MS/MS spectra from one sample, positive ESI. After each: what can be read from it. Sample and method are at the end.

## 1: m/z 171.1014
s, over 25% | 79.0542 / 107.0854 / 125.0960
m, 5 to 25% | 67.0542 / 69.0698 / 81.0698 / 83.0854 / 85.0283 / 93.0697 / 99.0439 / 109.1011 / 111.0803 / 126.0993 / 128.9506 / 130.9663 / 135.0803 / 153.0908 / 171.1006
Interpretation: Ion formula C9H15O3+; adduct and structure open. It comes off at 7.5 min.
Fragment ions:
- 171.1006: precursor
- 153.0908: C9H13O2+ (H2O lost)
- 135.0803: C9H11O+ (2 H2O lost)
- 125.0960: C8H13O+ (CH2O2 lost)
- 111.0803: C7H11O+ (C2H4O2 lost)
- 109.1011: C8H13+ (CH2O3 lost)
- 107.0854: C8H11+ (CH2O2 + H2O lost)
- 99.0439: C5H7O2+ (C4H8O lost)
- 93.0697: C7H9+ (C2H6O3 lost)
- 85.0283: C4H5O2+ (C5H10O lost)
- 83.0854: C6H11+ (C3H4O3 lost)
- 81.0698: C6H9+ (C3H6O3 lost)
- 79.0542: C6H7+ (C3H8O3 lost)
- 69.0698: C5H9+
- 67.0542: C5H7+

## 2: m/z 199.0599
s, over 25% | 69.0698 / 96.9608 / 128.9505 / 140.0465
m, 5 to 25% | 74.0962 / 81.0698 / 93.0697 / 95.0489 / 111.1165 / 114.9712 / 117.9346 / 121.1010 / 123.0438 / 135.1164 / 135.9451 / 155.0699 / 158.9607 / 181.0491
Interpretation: C9H11O5+; most likely C9H10O5 as [M+H]+. No structure assigned. It comes off at 7.9 min.
Fragment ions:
- 181.0491: C9H9O4+ (H2O lost)
- 155.0699: C8H11O3+ (CO2 lost)
- 140.0465: C7H8O3+•
- 123.0438: C7H7O2+ (C2H4O3 lost)
- 95.0489: C6H7O+
- 93.0697: C7H9+
- 81.0698: C6H9+
- 69.0698: C5H9+
Possible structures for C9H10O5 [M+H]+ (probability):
- Syringic acid, COc1cc(C(=O)O)cc(OC)c1O 16%
- 3-Hydroxy-4,5-dimethoxybenzoic acid, COc1cc(C(=O)O)cc(O)c1OC 14%
- not listed 70%

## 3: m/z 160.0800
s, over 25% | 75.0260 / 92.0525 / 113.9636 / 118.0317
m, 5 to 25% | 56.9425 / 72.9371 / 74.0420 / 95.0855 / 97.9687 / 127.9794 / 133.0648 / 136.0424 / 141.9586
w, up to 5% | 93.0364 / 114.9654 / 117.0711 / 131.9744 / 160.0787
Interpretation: No annotation. It comes off at 7.5 min.

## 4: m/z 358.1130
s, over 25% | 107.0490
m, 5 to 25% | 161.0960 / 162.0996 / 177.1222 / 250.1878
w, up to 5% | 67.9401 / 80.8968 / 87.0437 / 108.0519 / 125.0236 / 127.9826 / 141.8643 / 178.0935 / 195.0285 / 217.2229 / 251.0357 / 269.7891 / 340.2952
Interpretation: Unknown. It comes off at 7.8 min.

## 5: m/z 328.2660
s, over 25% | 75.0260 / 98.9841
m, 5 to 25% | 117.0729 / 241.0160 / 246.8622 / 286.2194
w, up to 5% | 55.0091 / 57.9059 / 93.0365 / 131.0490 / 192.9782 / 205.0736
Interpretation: Unknown. It comes off at 7.4 min.

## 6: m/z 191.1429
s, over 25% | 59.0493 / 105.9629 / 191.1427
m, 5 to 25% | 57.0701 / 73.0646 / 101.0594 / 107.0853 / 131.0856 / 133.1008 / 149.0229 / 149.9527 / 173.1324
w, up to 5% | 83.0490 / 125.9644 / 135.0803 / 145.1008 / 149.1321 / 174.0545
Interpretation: Ion formula C13H19O+; adduct and structure open. It comes off at 7.8 min.
Fragment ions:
- 191.1427: precursor
- 173.1324: C13H17+ (H2O lost)
- 133.1008: C10H13+ (C3H6O lost)
- 131.0856: C10H11+ (C3H8O lost)
- 107.0853: C8H11+ (C5H8O lost)
- 73.0646: C4H9O+
- 59.0493: C3H7O+
- 57.0701: C4H9+

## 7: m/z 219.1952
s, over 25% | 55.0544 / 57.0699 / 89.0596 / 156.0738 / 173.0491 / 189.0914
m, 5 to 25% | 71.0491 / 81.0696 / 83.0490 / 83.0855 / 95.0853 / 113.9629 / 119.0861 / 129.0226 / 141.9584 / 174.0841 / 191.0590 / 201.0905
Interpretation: C12H27O3+; most likely C12H26O3 as [M+H]+. No structure assigned. It comes off at 7.8 min.
Fragment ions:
- 95.0853: C7H11+
- 83.0855: C6H11+
- 83.0490: C5H7O+
- 81.0696: C6H9+
- 71.0491: C4H7O+
- 57.0699: C4H9+
- 55.0544: C4H7+

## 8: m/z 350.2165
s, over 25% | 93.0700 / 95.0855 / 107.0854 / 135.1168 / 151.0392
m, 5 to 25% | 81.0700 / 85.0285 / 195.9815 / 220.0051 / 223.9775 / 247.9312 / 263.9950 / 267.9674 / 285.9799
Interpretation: C16H32NO7+; most likely C16H28O7 as [M+NH4]+. No structure assigned. It comes off at 7.9 min.
Fragment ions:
- 151.0392: C8H7O3+
- 135.1168: C10H15+
- 107.0854: C8H11+
- 95.0855: C7H11+
- 93.0700: C7H9+
- 85.0285: C4H5O2+
- 81.0700: C6H9+

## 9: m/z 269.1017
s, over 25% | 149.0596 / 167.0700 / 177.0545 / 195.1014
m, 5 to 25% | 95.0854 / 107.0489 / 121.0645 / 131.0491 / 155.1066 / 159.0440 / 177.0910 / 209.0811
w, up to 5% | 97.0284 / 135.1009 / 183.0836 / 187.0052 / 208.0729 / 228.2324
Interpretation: C13H17O6+; most likely C13H16O6 as [M+H]+. No structure assigned. It comes off at 7.8 min.
Fragment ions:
- 209.0811: C11H13O4+ (C2H4O2 lost)
- 195.1014: C11H15O3+ (C2H2O3 lost)
- 177.0910: C11H13O2+ (C2H4O4 lost)
- 177.0545: C10H9O3+ (C3H8O3 lost)
- 167.0700: C9H11O3+
- 159.0440: C10H7O2+
- 155.1066: C9H15O2+
- 149.0596: C9H9O2+
- 131.0491: C9H7O+
- 121.0645: C8H9O+
- 107.0489: C7H7O+
- 97.0284: C5H5O2+
- 95.0854: C7H11+
Possible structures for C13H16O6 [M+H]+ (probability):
- genipin 10-acetate, COC(=O)C1=COC(O)C2C(COC(C)=O)=CCC12 7%
- COC(=O)C1=COC(OC(C)=O)C2C(C=O)CCC12 7%
- not listed 86%

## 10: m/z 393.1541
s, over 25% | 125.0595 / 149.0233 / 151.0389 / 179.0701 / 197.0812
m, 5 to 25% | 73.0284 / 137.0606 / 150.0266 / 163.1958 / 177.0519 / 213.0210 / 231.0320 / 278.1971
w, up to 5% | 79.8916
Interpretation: Ion formula C20H25O8+; adduct and structure open. It comes off at 7.8 min.
Fragment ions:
- 197.0812: C10H13O4+
- 179.0701: C10H11O3+
- 151.0389: C8H7O3+
- 149.0233: C8H5O3+
- 125.0595: C7H9O2+
- 73.0284: C3H5O2+

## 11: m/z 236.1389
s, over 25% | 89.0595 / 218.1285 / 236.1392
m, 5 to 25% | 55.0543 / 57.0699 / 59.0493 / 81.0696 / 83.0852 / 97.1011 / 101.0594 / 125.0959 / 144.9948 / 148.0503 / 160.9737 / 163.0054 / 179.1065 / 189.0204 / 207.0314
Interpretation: Ion formula probably C12H18N3O2+. It comes off at 7.7 min.
Fragment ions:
- 236.1392: precursor
- 218.1285: C12H16N3O+ (H2O lost)
- 179.1065: C11H15O2+ (CH3N3 lost)
- 148.0503: C7H6N3O+ (C5H12O lost)
- 125.0959: C8H13O+
- 101.0594: C5H9O2+
- 97.1011: C7H13+
- 83.0852: C6H11+
- 81.0696: C6H9+
- 59.0493: C3H7O+
- 57.0699: C4H9+
- 55.0543: C4H7+
Possible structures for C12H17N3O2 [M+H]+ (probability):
- 3,N4-Hydroxy-epoxyoctenal-cytosine, CCCCCC(O)c1cnc2cc[nH]c(=O)n12 14%
- not listed 86%

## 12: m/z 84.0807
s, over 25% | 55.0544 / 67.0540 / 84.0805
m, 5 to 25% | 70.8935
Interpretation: Ion formula C5H10N+; adduct and structure open. It comes off at 7.9 min.
Fragment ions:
- 84.0805: precursor
- 67.0540: C5H7+ (NH3 lost)
- 55.0544: C4H7+ (CH3N lost)

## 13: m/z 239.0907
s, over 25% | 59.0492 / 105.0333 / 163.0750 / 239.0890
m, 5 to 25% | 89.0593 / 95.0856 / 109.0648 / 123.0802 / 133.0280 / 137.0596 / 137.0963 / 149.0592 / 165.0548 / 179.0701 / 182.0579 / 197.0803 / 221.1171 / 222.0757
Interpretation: Formula only (level 4): C12H14O5, [M+H]+. It comes off at 7.4 min.
Fragment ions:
- 239.0890: precursor
- 197.0803: C10H13O4+ (C2H2O lost)
- 179.0701: C10H11O3+ (C2H4O2 lost)
- 165.0548: C9H9O3+ (C3H6O2 lost)
- 163.0750: C10H11O2+ (C2H4O3 lost)
- 149.0592: C9H9O2+ (C3H6O3 lost)
- 137.0963: C9H13O+
- 137.0596: C8H9O2+
- 133.0280: C8H5O2+
- 123.0802: C8H11O+
- 109.0648: C7H9O+
- 105.0333: C7H5O+
- 95.0856: C7H11+
- 89.0593: C4H9O2+
- 59.0492: C3H7O+

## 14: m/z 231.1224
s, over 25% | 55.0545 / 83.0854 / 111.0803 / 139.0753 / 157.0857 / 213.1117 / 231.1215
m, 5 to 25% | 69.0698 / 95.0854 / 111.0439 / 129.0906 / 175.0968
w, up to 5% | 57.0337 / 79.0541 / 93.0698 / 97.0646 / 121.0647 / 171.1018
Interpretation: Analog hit: Suberyl glycine | O=C(O)CCCCCCC(=O)NCC(=O)O | [M+H]+ | delta -0.9952 | +CH -N. Likely C11H18O5, observed as [M+H]+. The scaffold is a hypothesis. It comes off at 7.8 min.
Fragment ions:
- 231.1215: precursor
- 213.1117: C11H17O4+ (H2O lost)
- 175.0968: C8H15O4+ (C3H4O lost)
- 157.0857: C8H13O3+ (C3H6O2 lost)
- 139.0753: C8H11O2+ (C3H8O3 lost)
- 129.0906: C7H13O2+
- 121.0647: C8H9O+
- 111.0803: C7H11O+
- 97.0646: C6H9O+
- 95.0854: C7H11+
- 93.0698: C7H9+
- 83.0854: C6H11+
- 79.0541: C6H7+
- 69.0698: C5H9+
- 55.0545: C4H7+

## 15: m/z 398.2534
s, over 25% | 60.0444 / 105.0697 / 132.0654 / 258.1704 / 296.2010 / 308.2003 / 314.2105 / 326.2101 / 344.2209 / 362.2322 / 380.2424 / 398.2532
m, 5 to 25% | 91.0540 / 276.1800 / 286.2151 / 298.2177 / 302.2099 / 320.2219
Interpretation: C21H36NO6+; most likely C21H35NO6 as [M+H]+. No structure assigned. It comes off at 7.5 min.
Fragment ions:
- 398.2532: precursor
- 380.2424: C21H34NO5+ (H2O lost)
- 362.2322: C21H32NO4+ (2 H2O lost)
- 344.2209: C21H30NO3+ (3 H2O lost)
- 326.2101: C21H28NO2+ (H8O4 lost)
- 320.2219: C19H30NO3+ (C2H6O3 lost)
- 314.2105: C20H28NO2+ (CH8O4 lost)
- 308.2003: C21H26NO+ (H10O5 lost)
- 302.2099: C19H28NO2+ (C2H8O4 lost)
- 296.2010: C20H26NO+
- 286.2151: C19H28NO+
- 276.1800: C13H26NO5+
- 258.1704: C13H24NO4+
- 132.0654: C5H10NO3+
- 105.0697: C8H9+
- 91.0540: C7H7+
- 60.0444: C2H6NO+
Possible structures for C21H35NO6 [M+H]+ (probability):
- OCC1NC(C(O)CCCCCCC(O)C(O)Cc2ccccc2)C(O)C1O (in silico) 13%
- not listed 87%

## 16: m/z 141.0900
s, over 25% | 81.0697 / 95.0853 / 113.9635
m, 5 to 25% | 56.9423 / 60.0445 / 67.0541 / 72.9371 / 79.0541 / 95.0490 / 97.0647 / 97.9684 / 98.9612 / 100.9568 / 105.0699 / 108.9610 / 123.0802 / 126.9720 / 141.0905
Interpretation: Ion formula C8H13O2+; adduct and structure open. It comes off at 7.4 min.
Fragment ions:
- 141.0905: precursor
- 123.0802: C8H11O+ (H2O lost)
- 105.0699: C8H9+ (2 H2O lost)
- 97.0647: C6H9O+ (C2H4O lost)
- 95.0853: C7H11+ (CH2O2 lost)
- 95.0490: C6H7O+ (C2H6O lost)
- 81.0697: C6H9+ (C2H4O2 lost)
- 79.0541: C6H7+ (C2H6O2 lost)
- 67.0541: C5H7+ (C3H6O2 lost)

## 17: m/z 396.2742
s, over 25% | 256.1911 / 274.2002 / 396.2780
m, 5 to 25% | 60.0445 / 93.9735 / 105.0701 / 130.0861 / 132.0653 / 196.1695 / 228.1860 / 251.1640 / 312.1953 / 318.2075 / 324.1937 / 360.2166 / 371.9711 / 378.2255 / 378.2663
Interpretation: C22H38NO5+; most likely C22H37NO5 as [M+H]+. No structure assigned. It comes off at 7.7 min.
Fragment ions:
- 396.2780: precursor
- 312.1953: C20H26NO2+ (C2H12O3 lost)
- 274.2002: C14H28NO4+
- 256.1911: C14H26NO3+
- 251.1640: C15H23O3+
- 196.1695: C12H22NO+
- 132.0653: C5H10NO3+
- 130.0861: C6H12NO2+
- 105.0701: C8H9+
- 60.0445: C2H6NO+

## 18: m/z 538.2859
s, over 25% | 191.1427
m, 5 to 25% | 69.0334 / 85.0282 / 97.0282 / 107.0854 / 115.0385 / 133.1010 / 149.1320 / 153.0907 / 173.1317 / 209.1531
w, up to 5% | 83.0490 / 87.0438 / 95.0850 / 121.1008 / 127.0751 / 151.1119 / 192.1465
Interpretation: C24H40O12, [M+NH4]+, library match (level 2). SMILES CC(C=CC1(O)C(C)CC(=O)CC1(C)C)OC1OC(COC2OCC(O)C(O)C2O)C(O)C(O)C1O Regioisomers cannot be ruled out by MS2. It comes off at 7.7 min.
Fragment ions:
- 209.1531: C13H21O2+
- 191.1427: C13H19O+
- 173.1317: C13H17+
- 153.0907: C9H13O2+
- 151.1119: C10H15O+
- 149.1320: C11H17+
- 133.1010: C10H13+
- 127.0751: C7H11O2+
- 121.1008: C9H13+
- 115.0385: C5H7O3+
- 107.0854: C8H11+
- 97.0282: C5H5O2+
- 95.0850: C7H11+
- 87.0438: C4H7O2+
- 85.0282: C4H5O2+
- 83.0490: C5H7O+
- 69.0334: C4H5O+

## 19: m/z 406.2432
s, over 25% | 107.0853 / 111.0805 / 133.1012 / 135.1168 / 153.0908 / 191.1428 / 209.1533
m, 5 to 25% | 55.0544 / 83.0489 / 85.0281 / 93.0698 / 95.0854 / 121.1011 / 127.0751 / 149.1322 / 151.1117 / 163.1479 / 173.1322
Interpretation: C19H36NO8+; most likely C19H32O8 as [M+NH4]+. No structure assigned. It comes off at 7.5 min.
Fragment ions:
- 209.1533: C13H21O2+
- 191.1428: C13H19O+
- 173.1322: C13H17+
- 163.1479: C12H19+
- 153.0908: C9H13O2+
- 151.1117: C10H15O+
- 149.1322: C11H17+
- 135.1168: C10H15+
- 133.1012: C10H13+
- 127.0751: C7H11O2+
- 121.1011: C9H13+
- 111.0805: C7H11O+
- 107.0853: C8H11+
- 95.0854: C7H11+
- 93.0698: C7H9+
- 85.0281: C4H5O2+
- 83.0489: C5H7O+
- 55.0544: C4H7+

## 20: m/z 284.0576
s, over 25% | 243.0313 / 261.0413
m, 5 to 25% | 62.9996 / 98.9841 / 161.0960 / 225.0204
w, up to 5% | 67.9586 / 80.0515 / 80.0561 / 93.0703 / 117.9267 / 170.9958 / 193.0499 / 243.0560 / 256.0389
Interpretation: Unassigned. It comes off at 7.5 min.

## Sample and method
The study covers: Bacteria, Fungi
Acquired on: Q Exactive Plus
Study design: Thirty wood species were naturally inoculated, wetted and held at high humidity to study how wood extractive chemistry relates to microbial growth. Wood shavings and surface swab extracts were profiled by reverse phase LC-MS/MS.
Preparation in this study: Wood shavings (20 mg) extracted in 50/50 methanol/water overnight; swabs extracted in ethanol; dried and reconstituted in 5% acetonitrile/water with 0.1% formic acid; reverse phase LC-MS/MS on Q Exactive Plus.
Method: reverse phase LC-MS/MS, Q Exactive Plus
Material: wood shavings extract
Extract: 50% methanol soak
Dataset: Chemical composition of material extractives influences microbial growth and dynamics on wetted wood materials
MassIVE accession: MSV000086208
